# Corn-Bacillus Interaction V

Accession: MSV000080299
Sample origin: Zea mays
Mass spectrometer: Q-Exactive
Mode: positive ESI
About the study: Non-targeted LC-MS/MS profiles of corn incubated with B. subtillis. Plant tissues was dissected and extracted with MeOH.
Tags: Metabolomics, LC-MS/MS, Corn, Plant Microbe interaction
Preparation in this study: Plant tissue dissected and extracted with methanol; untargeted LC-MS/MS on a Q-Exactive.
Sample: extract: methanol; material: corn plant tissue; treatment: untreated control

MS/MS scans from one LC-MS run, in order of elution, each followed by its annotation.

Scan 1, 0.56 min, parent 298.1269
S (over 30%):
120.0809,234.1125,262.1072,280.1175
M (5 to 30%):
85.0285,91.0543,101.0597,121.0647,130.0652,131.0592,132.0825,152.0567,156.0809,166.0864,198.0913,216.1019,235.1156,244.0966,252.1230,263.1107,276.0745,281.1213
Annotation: Ion C14H20NO6+, likely [M+H]+ of C14H19NO6; structure open. Class: Carboxylic acids and derivatives.
Candidates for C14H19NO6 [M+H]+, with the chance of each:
- O=C(O)C(Cc1ccccc1)NCC1(O)OCC(O)C1O, p=24%
- O=C(O)C(Cc1ccccc1)NCC(=O)C(O)C(O)CO, p=19%
- other, p=57%
Peaks:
- m/z 85.0285 C4H5O2+
- m/z 91.0543 C7H7+
- m/z 101.0597 C5H9O2+
- m/z 120.0809 C8H10N+
- m/z 121.0647 C8H9O+
- m/z 130.0652 C9H8N+
- m/z 156.0809 C11H10N+
- m/z 166.0864 C9H12NO2+
- m/z 198.0913 C13H12NO+
- m/z 216.1019 C13H14NO2+
- m/z 234.1125 C13H16NO3+
- m/z 244.0966 C14H14NO3+
- m/z 252.1230 C13H18NO4+
- m/z 262.1072 C14H16NO4+
- m/z 280.1175 C14H18NO5+

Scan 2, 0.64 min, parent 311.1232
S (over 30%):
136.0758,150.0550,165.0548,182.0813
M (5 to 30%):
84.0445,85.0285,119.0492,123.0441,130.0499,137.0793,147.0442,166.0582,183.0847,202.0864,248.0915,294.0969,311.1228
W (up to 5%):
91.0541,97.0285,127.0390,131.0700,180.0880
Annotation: Glutamyltyrosine, C14H18N2O6, [M+H]+, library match (level 2). SMILES OC(=O)C(N)CCC(O)=NC(Cc1ccc(O)cc1)C(=O)O A positional isomer or stereoisomer could give the same spectrum. Compound class: Organic acids and derivatives > Carboxylic acids and derivatives.
Peaks:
- m/z 84.0445 C4H6NO+
- m/z 119.0492 C8H7O+
- m/z 123.0441 C7H7O2+
- m/z 130.0499 C5H8NO3+
- m/z 136.0758 C8H10NO+ tyrosine immonium
- m/z 147.0442 C9H7O2+
- m/z 165.0548 C9H9O3+ (*C(Cc1ccc(O)cc1)C(=O)O)
- m/z 182.0813 C9H12NO3+
- m/z 202.0864 C12H12NO2+
- m/z 248.0915 C13H14NO4+
- m/z 294.0969 C14H16NO6+
- m/z 311.1228 C14H19N2O6+ precursor

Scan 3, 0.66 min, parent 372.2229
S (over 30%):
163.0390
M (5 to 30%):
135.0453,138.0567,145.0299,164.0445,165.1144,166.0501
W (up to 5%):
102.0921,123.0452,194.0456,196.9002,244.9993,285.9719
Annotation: Unknown.

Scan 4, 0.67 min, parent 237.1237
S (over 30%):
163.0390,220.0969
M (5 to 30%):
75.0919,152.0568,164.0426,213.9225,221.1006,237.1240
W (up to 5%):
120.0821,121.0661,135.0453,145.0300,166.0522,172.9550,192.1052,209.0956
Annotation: Ion C12H17N2O3+, likely [M+H]+ of C12H16N2O3; structure open. Class: Cinnamic acids and derivatives.
Candidates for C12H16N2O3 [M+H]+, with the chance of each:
- N-(3-aminopropyl)-3-(3,4-dihydroxyphenyl)prop-2-enamide, NCCCNC(=O)C=Cc1ccc(O)c(O)c1 (in silico), p=15%
- other, p=85%
Peaks:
- m/z 75.0919 C3H11N2+
- m/z 163.0390 C9H7O3+
- m/z 220.0969 C12H14NO3+
- m/z 237.1240 C12H17N2O3+ precursor

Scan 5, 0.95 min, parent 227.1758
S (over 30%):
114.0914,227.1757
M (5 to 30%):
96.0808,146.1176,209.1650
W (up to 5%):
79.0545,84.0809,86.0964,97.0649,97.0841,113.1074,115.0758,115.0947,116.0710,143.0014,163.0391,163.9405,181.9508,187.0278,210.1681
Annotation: Ion formula C12H23N2O2+; adduct and structure open.
Peaks:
- m/z 79.0545 C6H7+
- m/z 96.0808 C6H10N+
- m/z 113.1074 C6H13N2+
- m/z 114.0914 C6H12NO+
- m/z 146.1176 C7H16NO2+
- m/z 209.1650 C12H21N2O+
- m/z 227.1757 C12H23N2O2+ precursor

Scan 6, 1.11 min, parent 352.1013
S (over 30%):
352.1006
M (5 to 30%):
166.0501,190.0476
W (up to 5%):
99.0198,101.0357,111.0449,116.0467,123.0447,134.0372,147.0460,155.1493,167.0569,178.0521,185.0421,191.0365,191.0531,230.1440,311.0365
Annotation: Ion C14H19NNaO8+, likely [M+Na]+ of C14H19NO8; structure open.
Peaks:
- m/z 111.0449 C6H7O2+
- m/z 116.0467 C6H7NNa+
- m/z 123.0447 C7H7O2+
- m/z 166.0501 C8H8NO3+
- m/z 185.0421 C6H10NaO5+
- m/z 190.0476 C8H9NNaO3+
- m/z 352.1006 C14H19NNaO8+ precursor

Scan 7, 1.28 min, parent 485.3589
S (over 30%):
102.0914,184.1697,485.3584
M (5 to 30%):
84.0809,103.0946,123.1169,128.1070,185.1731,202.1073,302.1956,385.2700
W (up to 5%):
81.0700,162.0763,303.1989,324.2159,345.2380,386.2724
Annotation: Ion C26H49N2O6+, likely [M+H]+ of C26H48N2O6; structure open. Class: Piperidines.
Candidates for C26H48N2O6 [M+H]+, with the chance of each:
- CC1(C)CC(OC(=O)CCC(=O)OC2CC(C)(C)N(CCO)C(C)(C)C2)CC(C)(C)N1CCO, p=49%
- CCON1C(C)(C)CC(OC(=O)CCC(=O)OC2CC(C)(C)N(OCC)C(C)(C)C2)CC1(C)C, p=5%
- other, p=46%
Peaks:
- m/z 84.0809 C5H10N+
- m/z 102.0914 C5H12NO+
- m/z 128.1070 C7H14NO+
- m/z 184.1697 C11H22NO+
- m/z 202.1073 C9H16NO4+
- m/z 302.1956 C15H28NO5+
- m/z 385.2700 C20H37N2O5+
- m/z 485.3584 C26H49N2O6+ precursor

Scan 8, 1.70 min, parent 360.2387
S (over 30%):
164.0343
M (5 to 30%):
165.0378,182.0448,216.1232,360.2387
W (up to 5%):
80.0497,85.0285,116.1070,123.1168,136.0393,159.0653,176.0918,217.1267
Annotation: Unassigned.

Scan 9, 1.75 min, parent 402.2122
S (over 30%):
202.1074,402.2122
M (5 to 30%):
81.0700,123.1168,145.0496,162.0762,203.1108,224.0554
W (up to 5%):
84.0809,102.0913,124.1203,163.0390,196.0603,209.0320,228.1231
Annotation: Ion C19H32NO8+, likely [M+H]+ of C19H31NO8; structure open. Class: Carboxylic acids and derivatives.
Candidates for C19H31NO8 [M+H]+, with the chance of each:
- CC1(C)CC(OC(=O)CCC(=O)O)CC(C)(C)N1CCOC(=O)CCC(=O)O (in silico), p=22%
- other, p=78%
Peaks:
- m/z 81.0700 C6H9+
- m/z 84.0809 C5H10N+
- m/z 102.0913 C5H12NO+
- m/z 145.0496 C6H9O4+
- m/z 162.0762 C6H12NO4+
- m/z 202.1074 C9H16NO4+
- m/z 228.1231 C11H18NO4+
- m/z 402.2122 C19H32NO8+ precursor

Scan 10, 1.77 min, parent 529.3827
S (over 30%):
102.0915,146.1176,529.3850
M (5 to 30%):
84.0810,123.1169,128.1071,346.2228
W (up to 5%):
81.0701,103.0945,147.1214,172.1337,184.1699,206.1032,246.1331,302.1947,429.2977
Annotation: Ion C28H53N2O7+, likely [M+H]+ of C28H52N2O7; structure open.
Peaks:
- m/z 81.0701 C6H9+
- m/z 84.0810 C5H10N+
- m/z 102.0915 C5H12NO+
- m/z 128.1071 C7H14NO+
- m/z 146.1176 C7H16NO2+
- m/z 184.1699 C11H22NO+
- m/z 246.1331 C11H20NO5+
- m/z 302.1947 C15H28NO5+
- m/z 346.2228 C17H32NO6+
- m/z 529.3850 C28H53N2O7+ precursor

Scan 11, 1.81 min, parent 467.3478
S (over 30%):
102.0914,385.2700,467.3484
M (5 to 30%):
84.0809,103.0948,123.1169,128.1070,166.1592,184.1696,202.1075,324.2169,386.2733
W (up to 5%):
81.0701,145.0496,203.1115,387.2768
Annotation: Ion formula C26H47N2O5+; adduct and structure open. Another ion of the same compound would help confirm this.
Peaks:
- m/z 84.0809 C5H10N+
- m/z 102.0914 C5H12NO+
- m/z 128.1070 C7H14NO+
- m/z 166.1592 C11H20N+
- m/z 184.1696 C11H22NO+
- m/z 202.1075 C9H16NO4+
- m/z 324.2169 C18H30NO4+
- m/z 385.2700 C20H37N2O5+
- m/z 467.3484 C26H47N2O5+ precursor

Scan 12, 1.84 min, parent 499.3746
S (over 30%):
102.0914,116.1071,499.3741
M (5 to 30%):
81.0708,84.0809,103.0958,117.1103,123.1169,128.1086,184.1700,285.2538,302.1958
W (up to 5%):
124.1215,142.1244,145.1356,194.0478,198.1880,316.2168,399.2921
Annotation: Ion C27H51N2O6+, likely [M+H]+ of C27H50N2O6; structure open.
Peaks:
- m/z 81.0708 C6H9+
- m/z 84.0809 C5H10N+
- m/z 102.0914 C5H12NO+
- m/z 116.1071 C6H14NO+
- m/z 184.1700 C11H22NO+
- m/z 285.2538 C16H33N2O2+
- m/z 302.1958 C15H28NO5+
- m/z 499.3741 C27H51N2O6+ precursor

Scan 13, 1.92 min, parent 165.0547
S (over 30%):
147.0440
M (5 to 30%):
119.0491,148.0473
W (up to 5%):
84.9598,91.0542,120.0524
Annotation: Ion formula C9H9O3+; adduct and structure open. Class: Cinnamic acids and derivatives.
Peaks:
- m/z 91.0542 C7H7+
- m/z 119.0491 C8H7O+
- m/z 147.0440 C9H7O2+

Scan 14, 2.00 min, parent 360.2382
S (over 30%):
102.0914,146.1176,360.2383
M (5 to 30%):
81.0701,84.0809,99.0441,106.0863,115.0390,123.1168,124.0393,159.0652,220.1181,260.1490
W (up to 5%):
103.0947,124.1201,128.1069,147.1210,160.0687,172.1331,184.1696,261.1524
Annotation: Ion C18H34NO6+, likely [M+H]+ of C18H33NO6; structure open.
Candidates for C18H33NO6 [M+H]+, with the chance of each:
- COC(=O)CCC(=O)OC1CC(C)(C)N(OCC(C)(C)O)C(C)(C)C1, p=4%
- CC(C)(O)CON1C(C)(C)CC(OC(=O)CCCC(=O)O)CC1(C)C, p=3%
- CC1(C)CC(O)CC(C)(C)N1CCOCCOC(=O)CCCC(=O)O (in silico), p=3%
- other, p=90%
Peaks:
- m/z 81.0701 C6H9+
- m/z 84.0809 C5H10N+
- m/z 99.0441 C5H7O2+
- m/z 102.0914 C5H12NO+
- m/z 106.0863 C4H12NO2+
- m/z 115.0390 C5H7O3+
- m/z 124.0393 C6H6NO2+
- m/z 146.1176 C7H16NO2+
- m/z 159.0652 C7H11O4+
- m/z 172.1331 C9H18NO2+
- m/z 220.1181 C9H18NO5+
- m/z 260.1490 C12H22NO5+
- m/z 360.2383 C18H34NO6+ precursor

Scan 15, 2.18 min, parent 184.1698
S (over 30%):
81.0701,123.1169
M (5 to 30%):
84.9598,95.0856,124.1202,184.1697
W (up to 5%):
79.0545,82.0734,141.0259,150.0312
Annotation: Ion formula C11H22NO+; adduct and structure open.
Peaks:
- m/z 81.0701 C6H9+
- m/z 95.0856 C7H11+
- m/z 184.1697 C11H22NO+ precursor

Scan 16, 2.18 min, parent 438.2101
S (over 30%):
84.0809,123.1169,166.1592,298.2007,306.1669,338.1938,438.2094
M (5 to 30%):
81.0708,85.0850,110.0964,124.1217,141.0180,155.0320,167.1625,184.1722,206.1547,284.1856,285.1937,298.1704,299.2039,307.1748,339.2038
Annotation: Ion C20H33NNaO8+, likely [M+Na]+ of C20H33NO8; structure open.
Peaks:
- m/z 81.0708 C6H9+
- m/z 84.0809 C5H10N+
- m/z 110.0964 C7H12N+
- m/z 141.0180 C6H5O4+
- m/z 155.0320 C5H8NaO4+
- m/z 166.1592 C11H20N+
- m/z 206.1547 C13H20NO+
- m/z 284.1856 C15H26NO4+
- m/z 306.1669 C15H25NNaO4+
- m/z 307.1748 C14H27O7+
- m/z 338.1938 C16H29NNaO5+
- m/z 438.2094 C20H33NNaO8+ precursor

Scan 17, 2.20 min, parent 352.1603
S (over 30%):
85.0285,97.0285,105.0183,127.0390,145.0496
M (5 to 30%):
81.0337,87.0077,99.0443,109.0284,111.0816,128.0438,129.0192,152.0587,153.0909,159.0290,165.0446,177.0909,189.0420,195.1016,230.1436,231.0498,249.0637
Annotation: Ion C14H26NO9+, likely [M+NH4]+ of C14H22O9; structure open.
Peaks:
- m/z 81.0337 C5H5O+
- m/z 85.0285 C4H5O2+
- m/z 87.0077 C3H3O3+
- m/z 97.0285 C5H5O2+
- m/z 99.0443 C5H7O2+
- m/z 105.0183 C3H5O4+
- m/z 109.0284 C6H5O2+
- m/z 127.0390 C6H7O3+
- m/z 129.0192 C5H5O4+
- m/z 145.0496 C6H9O4+
- m/z 153.0909 C9H13O2+
- m/z 159.0290 C6H7O5+
- m/z 177.0909 C11H13O2+
- m/z 195.1016 C11H15O3+

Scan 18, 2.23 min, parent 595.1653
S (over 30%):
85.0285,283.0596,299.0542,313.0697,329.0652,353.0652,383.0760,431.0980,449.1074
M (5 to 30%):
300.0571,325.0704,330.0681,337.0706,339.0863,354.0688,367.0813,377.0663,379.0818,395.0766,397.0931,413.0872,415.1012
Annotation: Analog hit: Neoeriocitrin | CC1OC(OC2C(Oc3cc(O)c4c(c3)OC(c3ccc(O)c(O)c3)CC4=O)OC(CO)C(O)C2O)C(O)C(O)C1O | [M+H-H2O]+ | delta +15.9949 | +O. Ion formula C27H31O15+. Most simply an extra oxygen (hydroxylated or oxidized form), position undetermined. The formula is firmer than the structure.
Peaks:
- m/z 85.0285 C4H5O2+
- m/z 283.0596 C16H11O5+
- m/z 299.0542 C16H11O6+
- m/z 313.0697 C17H13O6+
- m/z 325.0704 C18H13O6+
- m/z 329.0652 C17H13O7+
- m/z 337.0706 C19H13O6+
- m/z 339.0863 C19H15O6+
- m/z 353.0652 C19H13O7+
- m/z 367.0813 C20H15O7+
- m/z 383.0760 C20H15O8+
- m/z 397.0931 C21H17O8+
- m/z 413.0872 C21H17O9+
- m/z 415.1012 C21H19O9+
- m/z 431.0980 C21H19O10+
- m/z 449.1074 C21H21O11+

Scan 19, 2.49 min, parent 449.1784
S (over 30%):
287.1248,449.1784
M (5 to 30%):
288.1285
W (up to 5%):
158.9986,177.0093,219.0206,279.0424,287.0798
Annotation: Ion C21H30NaO9+, likely [M+Na]+ of C21H30O9; structure open.
Peaks:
- m/z 287.1248 C15H20NaO4+
- m/z 449.1784 C21H30NaO9+ precursor

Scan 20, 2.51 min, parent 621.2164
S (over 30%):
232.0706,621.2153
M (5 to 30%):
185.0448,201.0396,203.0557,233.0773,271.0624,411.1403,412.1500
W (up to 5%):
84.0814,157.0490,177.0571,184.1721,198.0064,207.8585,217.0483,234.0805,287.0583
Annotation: Ion C28H38NaO14+, likely [M+Na]+ of C28H38O14; structure open.
Candidates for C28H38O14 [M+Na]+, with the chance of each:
- COc1cc(C(OC2OC(CO)C(O)C(O)C2O)C(CO)Oc2c(OC)cc(C=CCO)cc2OC)cc(OC)c1O, p=49%
- COc1cc(C(O)C(COC2OC(CO)C(O)C(O)C2O)Oc2c(OC)cc(CC=CO)cc2OC)cc(OC)c1O, p=10%
- COc1cc(C(O)C(COC2C(O)OC(CO)C(O)C2O)Oc2c(OC)cc(C=CCO)cc2OC)cc(OC)c1O, p=4%
- other, p=37%
Peaks:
- m/z 185.0448 C8H9O5+
- m/z 201.0396 C8H9O6+
- m/z 203.0557 C8H11O6+
- m/z 232.0706 C11H13NaO4+•
- m/z 233.0773 C11H14NaO4+
- m/z 411.1403 C21H24NaO7+
- m/z 412.1500 C21H25NaO7+•
- m/z 621.2153 C28H38NaO14+ precursor

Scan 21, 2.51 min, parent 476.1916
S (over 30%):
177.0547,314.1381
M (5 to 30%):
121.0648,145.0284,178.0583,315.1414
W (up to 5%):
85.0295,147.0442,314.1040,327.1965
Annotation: Ion C24H30NO9+, likely [M+H]+ of C24H29NO9; structure open. Class: Organooxygen compounds.
Candidates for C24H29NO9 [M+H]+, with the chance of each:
- COc1cc(C=CC(=O)NCCc2ccc(O)cc2)ccc1OC1OC(CO)C(O)C(O)C1O, p=47%
- N-feruloyl tyramine-4-O-glucoside, COc1cc(C=CC(=O)NCCc2ccc(OC3OC(CO)C(O)C(O)C3O)cc2)ccc1O, p=30%
- other, p=23%
Peaks:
- m/z 121.0648 C8H9O+
- m/z 145.0284 C9H5O2+
- m/z 147.0442 C9H7O2+
- m/z 177.0547 C10H9O3+
- m/z 314.1381 C18H20NO4+

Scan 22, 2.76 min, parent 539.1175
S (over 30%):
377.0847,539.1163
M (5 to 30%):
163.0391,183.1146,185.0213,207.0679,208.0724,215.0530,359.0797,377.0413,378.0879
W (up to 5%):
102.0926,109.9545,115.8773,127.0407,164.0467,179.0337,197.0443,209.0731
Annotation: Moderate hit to Isochlorogenic acid A, O=C(C=Cc1ccc(O)c(O)c1)OC1CC(O)(C(=O)O)CC(OC(=O)C=Cc2ccc(O)c(O)c2)C1O; C25H24O12 as [M+Na]+. The formula is firmer than the structure. Compound class: Organic oxygen compounds / Organooxygen compounds.
Peaks:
- m/z 163.0391 C9H7O3+
- m/z 179.0337 C9H7O4+
- m/z 185.0213 C9H6NaO3+
- m/z 197.0443 C9H9O5+
- m/z 215.0530 C7H12NaO6+
- m/z 539.1163 C25H24NaO12+ precursor

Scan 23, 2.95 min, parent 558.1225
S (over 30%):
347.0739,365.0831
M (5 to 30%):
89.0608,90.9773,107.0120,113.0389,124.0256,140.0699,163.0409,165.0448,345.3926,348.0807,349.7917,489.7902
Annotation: Ion formula C24H25NNaO13+; adduct and structure open. Another ion of the same compound would help confirm this.
Peaks:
- m/z 113.0389 C9H5+
- m/z 140.0699 C7H10NO2+
- m/z 347.0739 C15H16NaO8+
- m/z 348.0807 C15H17NaO8+•
- m/z 365.0831 C15H18NaO9+

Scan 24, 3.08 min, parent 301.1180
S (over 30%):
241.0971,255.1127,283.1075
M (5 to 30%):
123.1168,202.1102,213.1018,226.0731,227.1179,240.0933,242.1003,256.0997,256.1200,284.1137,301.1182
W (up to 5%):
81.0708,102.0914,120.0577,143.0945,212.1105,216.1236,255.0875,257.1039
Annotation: Ion formula C16H17N2O4+; adduct and structure open. May be an in-source fragment.
Peaks:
- m/z 81.0708 C6H9+
- m/z 213.1018 C13H13N2O+
- m/z 227.1179 C14H15N2O+
- m/z 241.0971 C14H13N2O2+
- m/z 255.1127 C15H15N2O2+
- m/z 256.1200 C15H16N2O2+•
- m/z 283.1075 C16H15N2O3+
- m/z 301.1182 C16H17N2O4+ precursor

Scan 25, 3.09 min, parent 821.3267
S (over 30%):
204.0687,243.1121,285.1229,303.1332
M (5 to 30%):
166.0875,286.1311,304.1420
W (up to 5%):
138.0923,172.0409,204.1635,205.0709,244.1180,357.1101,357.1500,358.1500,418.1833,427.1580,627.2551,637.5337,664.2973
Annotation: Ion C41H49N4O14+, likely [M+H]+ of C41H48N4O14; structure open. Class: Tetrapyrroles and derivatives.
Candidates, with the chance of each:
- COC(=O)C1C(=O)c2c([nH]c(Cc3[nH]c(C=O)c(C)c3CCOC3OC(CO)C(O)C(O)C3O)c2C)C1c1[nH]c(C=C2NC(=O)C(C3CO3)=C2C)c(C)c1CCC(=O)O as [M+H]+ (in silico), p=10%
- Ep-PxB-2, COC(=O)C1C(=O)c2c([nH]c(Cc3[nH]c(C=O)c(C)c3CCOC3OC(CO)C(O)C(O)C3O)c2C)C1c1[nH]c(C=C2NC(=O)C(C(O)CO)=C2C)c(C)c1CCC(=O)O as [M+H-H2O]+, p=4%
- COC(=O)C1C(=O)c2c([nH]c(Cc3[nH]c(C=O)c(C)c3CCOC3OC(CO)C=C(O)C3O)c2C)C1c1[nH]c(C=C2NC(=O)C(C(O)CO)=C2C)c(C)c1CCC(=O)O as [M+H]+ (in silico), p=3%
- other, p=83%
Peaks:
- m/z 204.0687 C14H8N2+•
- m/z 243.1121 C14H15N2O2+
- m/z 285.1229 C16H17N2O3+
- m/z 286.1311 C16H18N2O3+•
- m/z 303.1332 C16H19N2O4+
- m/z 304.1420 C16H20N2O4+•
